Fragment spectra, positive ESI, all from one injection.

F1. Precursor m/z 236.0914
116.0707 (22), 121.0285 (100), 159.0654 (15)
Likely formula C12H13NO4 ([M+H]+, ion C12H14NO4+). Confidence 0.98. RT 2.0 min.
Peak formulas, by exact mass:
  159.0654 = C7H11O4+ loss of C5H3N
  121.0285 = C7H5O2+
  116.0707 = C5H10NO2+

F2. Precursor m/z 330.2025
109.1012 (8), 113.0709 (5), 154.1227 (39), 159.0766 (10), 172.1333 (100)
C15H28N3O5+ fits the precursor and fragments; [M+H]+ of C15H27N3O5. Structure not assigned. RT 2.0 min.
Peak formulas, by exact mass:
  172.1333 = C9H18NO2+
  159.0766 = C6H11N2O3+
  154.1227 = C9H16NO+
  113.0709 = C5H9N2O+
  109.1012 = C8H13+

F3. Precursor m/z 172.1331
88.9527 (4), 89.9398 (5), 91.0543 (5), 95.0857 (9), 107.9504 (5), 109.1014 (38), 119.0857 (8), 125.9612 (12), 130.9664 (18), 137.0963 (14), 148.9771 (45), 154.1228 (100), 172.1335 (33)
Composition C9H18NO2+; not identified further. Class: Fatty Acyls. Confidence 1.00. RT 2.0 min.
Peak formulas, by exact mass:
  172.1335 = C9H18NO2+ precursor
  154.1228 = C9H16NO+ loss of H2O
  137.0963 = C9H13O+ loss of H2O + NH3
  119.0857 = C9H11+ loss of 2 H2O + NH3
  109.1014 = C8H13+ loss of CH5NO2
  95.0857 = C7H11+ loss of C2H7NO2
  91.0543 = C7H7+ loss of C2H11NO2

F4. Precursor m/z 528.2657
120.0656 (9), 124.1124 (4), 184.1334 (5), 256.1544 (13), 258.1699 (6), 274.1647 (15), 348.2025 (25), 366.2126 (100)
Ion formula probably C22H42NO13+. Confidence 0.86. RT 2.1 min.
Peak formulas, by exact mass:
  366.2126 = C16H32NO8+
  348.2025 = C16H30NO7+
  274.1647 = C13H24NO5+
  258.1699 = C13H24NO4+
  256.1544 = C13H22NO4+
  184.1334 = C10H18NO2+
  124.1124 = C8H14N+
  120.0656 = C4H10NO3+

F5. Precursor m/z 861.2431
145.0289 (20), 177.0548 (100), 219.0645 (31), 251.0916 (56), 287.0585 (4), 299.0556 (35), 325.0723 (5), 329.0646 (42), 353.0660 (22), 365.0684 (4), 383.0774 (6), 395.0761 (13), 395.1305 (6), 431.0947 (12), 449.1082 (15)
Composition C40H45O21+; not identified further. Class: Flavonoids. Confidence 0.94. RT 2.3 min.
Peak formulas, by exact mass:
  449.1082 = C21H21O11+
  395.0761 = C21H15O8+
  383.0774 = C20H15O8+
  353.0660 = C19H13O7+
  329.0646 = C17H13O7+
  325.0723 = C18H13O6+
  299.0556 = C16H11O6+
  251.0916 = C13H15O5+
  219.0645 = C12H11O4+
  177.0548 = C10H9O3+
  145.0289 = C9H5O2+

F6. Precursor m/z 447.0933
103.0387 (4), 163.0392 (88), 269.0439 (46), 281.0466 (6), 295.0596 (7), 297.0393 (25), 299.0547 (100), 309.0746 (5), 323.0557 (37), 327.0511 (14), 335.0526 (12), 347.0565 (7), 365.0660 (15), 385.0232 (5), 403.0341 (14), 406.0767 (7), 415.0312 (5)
Likely formula C21H18O11 ([M+H]+, ion C21H19O11+). Confidence 0.90. RT 2.3 min.
Peak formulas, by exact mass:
  365.0660 = C20H13O7+ loss of CH6O4
  347.0565 = C20H11O6+
  327.0511 = C17H11O7+
  323.0557 = C18H11O6+
  299.0547 = C16H11O6+
  297.0393 = C16H9O6+
  295.0596 = C17H11O5+
  269.0439 = C15H9O5+
  163.0392 = C9H7O3+
  103.0387 = C4H7O3+

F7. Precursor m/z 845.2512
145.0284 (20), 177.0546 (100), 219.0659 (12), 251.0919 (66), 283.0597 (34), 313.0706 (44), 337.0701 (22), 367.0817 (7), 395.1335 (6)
Composition C40H45O20+; not identified further. Class: Flavonoids. Confidence 0.95. RT 2.5 min.
Peak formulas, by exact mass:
  395.1335 = C19H23O9+
  367.0817 = C20H15O7+
  337.0701 = C19H13O6+
  313.0706 = C17H13O6+
  283.0597 = C16H11O5+
  251.0919 = C13H15O5+
  219.0659 = C12H11O4+
  177.0546 = C10H9O3+
  145.0284 = C9H5O2+

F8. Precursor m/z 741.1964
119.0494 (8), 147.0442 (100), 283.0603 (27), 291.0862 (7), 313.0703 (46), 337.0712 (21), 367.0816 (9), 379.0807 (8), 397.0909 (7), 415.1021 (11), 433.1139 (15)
Not annotated. RT 2.7 min.

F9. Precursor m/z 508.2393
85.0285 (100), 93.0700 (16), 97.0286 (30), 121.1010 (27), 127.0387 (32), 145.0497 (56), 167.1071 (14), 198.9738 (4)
Likely formula C22H34O12 ([M+NH4]+, ion C22H38NO12+). Class: Organooxygen compounds. Confidence 0.98. RT 2.9 min.
Ranked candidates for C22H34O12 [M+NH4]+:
  jasminoside R, CC1=C(C(=O)OC2OC(COC3OC(CO)C(O)C(O)C3O)C(O)C(O)C2O)C(C)(C)CC=C1: 21%
  CCC=CCC=CC=CC(=O)OC1OC(CO)C(O)C(O)C1OC1OC(CO)C(O)C(O)C1O: 6%
  something else: 73%
Peak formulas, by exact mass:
  167.1071 = C10H15O2+
  145.0497 = C6H9O4+
  127.0387 = C6H7O3+
  121.1010 = C9H13+
  97.0286 = C5H5O2+
  93.0700 = C7H9+
  85.0285 = C4H5O2+

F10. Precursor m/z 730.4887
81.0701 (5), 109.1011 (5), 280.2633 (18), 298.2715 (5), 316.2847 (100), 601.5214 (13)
Not annotated. RT 4.8 min.

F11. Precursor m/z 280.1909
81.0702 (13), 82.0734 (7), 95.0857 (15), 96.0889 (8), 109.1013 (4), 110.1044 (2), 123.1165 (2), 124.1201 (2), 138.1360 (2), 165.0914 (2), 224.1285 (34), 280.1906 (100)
Composition C16H26NO3+; not identified further. Confidence 0.99. RT 5.2 min.
Peak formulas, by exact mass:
  280.1906 = C16H26NO3+ precursor
  224.1285 = C12H18NO3+ loss of C4H8
  165.0914 = C10H13O2+
  123.1165 = C9H15+
  109.1013 = C8H13+
  95.0857 = C7H11+
  81.0702 = C6H9+

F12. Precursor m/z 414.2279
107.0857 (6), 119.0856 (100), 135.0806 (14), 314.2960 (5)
Likely formula C24H28O5 ([M+NH4]+, ion C24H32NO5+). Confidence 0.93. RT 5.3 min.
Peak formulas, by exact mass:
  135.0806 = C9H11O+
  119.0856 = C9H11+
  107.0857 = C8H11+

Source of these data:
Organism: Cucumis melo
Mass spectrometer: Q Exactive
Sample: treatment: Bacillus FZB42; material: stem 1
Data set: bacterized plants
Tags: Bacterized plants
